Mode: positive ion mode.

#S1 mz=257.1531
(95.0840 10) = C7H11+; (103.0519 9) = C8H7+; (105.0684 27) = C8H9+; (107.0472 10) = C7H7O+; (109.0630 30) = C7H9O+;
(113.0577 10) = C6H9O2+; (115.0531 29) = C9H7+; (117.0686 71) = C9H9+; (119.0845 11) = C9H11+; (128.0607 24);
(129.0685 100) = C10H9+; (130.0728 14); (131.0850 21) = C10H11+; (141.0686 57) = C11H9+; (142.0735 10);
(143.0847 32) = C11H11+; (145.0995 11) = C11H13+; (152.0607 11); (155.0845 35) = C12H11+; (167.0863 26);
(168.0914 11); (169.1002 17) = C13H13+; (183.1178 11); (185.0953 29) = C13H13O+; (197.1326 16) = C15H17+;
(211.1476 25) = C16H19+; (239.1421 9) = C17H19O+; (257.1531 64) = C17H21O2+ (precursor)
Assignment: Precursor ion composition C17H21O2+; no structure assigned. RT 7.9 min.

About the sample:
Sample origin: Photorhabdus
Instrument: impact
Preparation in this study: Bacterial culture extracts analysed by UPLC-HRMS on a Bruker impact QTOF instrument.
Dataset: Xenorhabdus Photorhabdus GoetheUni
MassIVE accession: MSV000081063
